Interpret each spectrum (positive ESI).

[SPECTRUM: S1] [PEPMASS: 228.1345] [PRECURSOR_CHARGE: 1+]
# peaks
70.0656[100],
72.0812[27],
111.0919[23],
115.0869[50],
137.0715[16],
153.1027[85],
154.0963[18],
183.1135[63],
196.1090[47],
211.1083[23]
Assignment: C10H18N3O3+; most likely C10H17N3O3 as [M+H]+. No structure assigned. (p = 0.85). tR 51 s.

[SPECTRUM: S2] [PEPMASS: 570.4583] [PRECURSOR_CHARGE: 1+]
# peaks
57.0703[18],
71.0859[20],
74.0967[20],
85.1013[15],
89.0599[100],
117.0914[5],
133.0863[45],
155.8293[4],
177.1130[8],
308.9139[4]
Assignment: Ion formula C29H64NO9+; adduct and structure open. Class: Organooxygen compounds. (p = 1.00). tR 408 s.

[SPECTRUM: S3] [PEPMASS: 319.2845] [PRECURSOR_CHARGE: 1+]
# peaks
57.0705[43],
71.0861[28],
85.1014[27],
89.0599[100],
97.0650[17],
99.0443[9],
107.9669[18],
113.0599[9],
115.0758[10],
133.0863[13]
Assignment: C18H39O4+; most likely C18H38O4 as [M+H]+. No structure assigned. Class: Organooxygen compounds. (p = 0.87). tR 390 s.
Candidates for C18H38O4 [M+H]+, with the chance of each: Triethylene Glycol Monododecyl Ether, CCCCCCCCCCCCOCCOCCOCCO 0.21; something else 0.79

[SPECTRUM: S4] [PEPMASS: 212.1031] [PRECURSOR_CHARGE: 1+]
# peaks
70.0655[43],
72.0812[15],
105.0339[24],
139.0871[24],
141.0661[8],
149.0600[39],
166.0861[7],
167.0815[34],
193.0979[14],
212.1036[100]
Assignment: C9H14N3O3+; most likely C9H13N3O3 as [M+H]+. No structure assigned. (p = 0.84). tR 52 s.

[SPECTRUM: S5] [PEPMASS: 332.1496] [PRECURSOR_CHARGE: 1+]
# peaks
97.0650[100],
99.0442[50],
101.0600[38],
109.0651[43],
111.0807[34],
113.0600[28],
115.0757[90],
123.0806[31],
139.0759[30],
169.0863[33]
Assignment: Formula only (level 4): ion C18H22NO5+; adduct uncertain. tR 170 s.

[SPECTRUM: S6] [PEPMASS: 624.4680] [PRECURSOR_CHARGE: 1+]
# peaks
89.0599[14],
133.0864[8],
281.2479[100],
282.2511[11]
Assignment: C32H66NO10+; most likely C32H62O10 as [M+NH4]+. No structure assigned. (p = 0.99). tR 415 s.
Candidates for C32H62O10 [M+NH4]+, with the chance of each: CCCCCCC=CCCCCCCCC(=O)OCCOCCOCCOCCOCCOCCOCCOCCO (in silico) 0.18; something else 0.82

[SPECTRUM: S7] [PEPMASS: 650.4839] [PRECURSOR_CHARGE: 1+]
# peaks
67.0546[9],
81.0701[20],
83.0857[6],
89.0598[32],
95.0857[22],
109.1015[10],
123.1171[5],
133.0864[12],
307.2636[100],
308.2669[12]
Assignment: C34H68NO10+; most likely C34H64O10 as [M+NH4]+. No structure assigned. Class: Fatty Acyls. (p = 0.92). tR 426 s.
Candidates for C34H64O10 [M+NH4]+, with the chance of each: CCCCCC=CCC=CCCCCCCCC(=O)OCCOCCOCCOCCOCCOCCOCCOCCO (in silico) 0.19; something else 0.81

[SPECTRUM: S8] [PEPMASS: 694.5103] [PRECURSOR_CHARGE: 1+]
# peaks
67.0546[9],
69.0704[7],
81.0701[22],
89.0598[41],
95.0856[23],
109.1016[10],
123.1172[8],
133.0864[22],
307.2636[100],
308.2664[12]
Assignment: C36H72NO11+; most likely C36H68O11 as [M+NH4]+. No structure assigned. Class: Fatty Acyls. (p = 0.91). tR 425 s.
Candidates for C36H68O11 [M+NH4]+, with the chance of each: CCCCCC=CCC=CCCCCCCCC(=O)OCCOCCOCCOCCOCCOCCOCCOCCOCCO (in silico) 0.22; something else 0.78

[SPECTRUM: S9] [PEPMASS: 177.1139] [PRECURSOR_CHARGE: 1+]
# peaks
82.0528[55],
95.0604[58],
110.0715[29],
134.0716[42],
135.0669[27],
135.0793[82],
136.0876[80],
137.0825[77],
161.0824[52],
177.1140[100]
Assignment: Ion formula probably C9H13N4+. Another ion of the same compound would help confirm this. (p = 0.74). tR 552 s.

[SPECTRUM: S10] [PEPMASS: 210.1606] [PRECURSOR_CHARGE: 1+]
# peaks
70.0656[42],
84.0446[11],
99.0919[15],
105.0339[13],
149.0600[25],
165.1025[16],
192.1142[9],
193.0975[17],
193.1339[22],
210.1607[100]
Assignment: Ion formula C11H20N3O+; adduct and structure open. (p = 0.91). tR 38 s.

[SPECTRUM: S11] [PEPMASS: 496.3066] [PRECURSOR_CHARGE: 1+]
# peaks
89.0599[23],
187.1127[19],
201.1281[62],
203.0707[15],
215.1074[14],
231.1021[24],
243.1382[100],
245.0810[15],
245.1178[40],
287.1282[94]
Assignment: C30H42NO5+; most likely C30H38O5 as [M+NH4]+. No structure assigned. (p = 0.94). tR 456 s.

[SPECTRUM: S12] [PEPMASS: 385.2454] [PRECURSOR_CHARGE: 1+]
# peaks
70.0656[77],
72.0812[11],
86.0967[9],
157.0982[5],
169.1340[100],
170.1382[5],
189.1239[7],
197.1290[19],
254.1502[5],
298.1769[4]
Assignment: C18H33N4O5+; most likely C18H32N4O5 as [M+H]+. No structure assigned. Class: Polypeptides. (p = 1.00). tR 144 s.

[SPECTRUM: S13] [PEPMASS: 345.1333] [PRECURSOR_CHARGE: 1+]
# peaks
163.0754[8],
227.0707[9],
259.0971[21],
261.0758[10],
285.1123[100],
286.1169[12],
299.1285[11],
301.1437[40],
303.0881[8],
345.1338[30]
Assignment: C19H21O6+; most likely C19H20O6 as [M+H]+. No structure assigned. (p = 0.89). tR 299 s.

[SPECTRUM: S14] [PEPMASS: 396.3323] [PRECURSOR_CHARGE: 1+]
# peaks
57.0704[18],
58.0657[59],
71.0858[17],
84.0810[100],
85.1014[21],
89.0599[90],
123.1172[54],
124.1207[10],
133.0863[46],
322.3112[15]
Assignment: Ion formula C20H46NO6+; adduct and structure open. Class: Organooxygen compounds. (p = 0.98). tR 347 s.

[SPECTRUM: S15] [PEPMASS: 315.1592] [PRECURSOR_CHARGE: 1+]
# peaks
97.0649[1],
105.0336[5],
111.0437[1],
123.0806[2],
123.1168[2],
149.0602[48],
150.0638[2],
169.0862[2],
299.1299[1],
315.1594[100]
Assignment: Ion formula probably C19H23O4+. (p = 0.58). tR 423 s.

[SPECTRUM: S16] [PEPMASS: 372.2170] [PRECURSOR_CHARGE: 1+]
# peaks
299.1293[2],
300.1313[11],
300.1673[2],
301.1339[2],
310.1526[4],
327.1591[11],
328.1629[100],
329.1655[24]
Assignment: No annotation. tR 403 s.

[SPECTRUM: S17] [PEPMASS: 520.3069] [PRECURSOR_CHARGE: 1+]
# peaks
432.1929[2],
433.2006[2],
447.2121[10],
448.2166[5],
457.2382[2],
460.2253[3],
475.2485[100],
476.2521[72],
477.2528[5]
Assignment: No annotation. tR 437 s.

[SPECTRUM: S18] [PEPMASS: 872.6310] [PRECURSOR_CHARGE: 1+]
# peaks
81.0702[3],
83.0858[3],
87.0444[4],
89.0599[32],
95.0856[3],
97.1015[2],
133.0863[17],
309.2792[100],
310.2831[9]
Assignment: C44H90NO15+; most likely C44H86O15 as [M+NH4]+. No structure assigned. (p = 0.92). tR 445 s.
Candidates for C44H86O15 [M+NH4]+, with the chance of each: CCCCCCCCC=CCCCCCCCC(=O)OCCOCCOCCOCCOCCOCCOCCOCCOCCOCCOCCOCCOCCO (in silico) 0.20; something else 0.80

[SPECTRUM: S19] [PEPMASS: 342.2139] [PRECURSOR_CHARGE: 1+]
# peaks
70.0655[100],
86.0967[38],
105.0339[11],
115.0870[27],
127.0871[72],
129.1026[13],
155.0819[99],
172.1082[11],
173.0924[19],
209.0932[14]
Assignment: C15H28N5O4+; most likely C15H27N5O4 as [M+H]+. No structure assigned. (p = 0.88). tR 37 s.

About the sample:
Sample origin: Homo sapiens
MS platform: Q Exactive
Treatment: peroxymonosulfate bleaching
Method: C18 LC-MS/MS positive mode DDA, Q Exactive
Material: tooth crown (enamel and dentin)
Data set: phase 3 300 human teeth samples
Keywords: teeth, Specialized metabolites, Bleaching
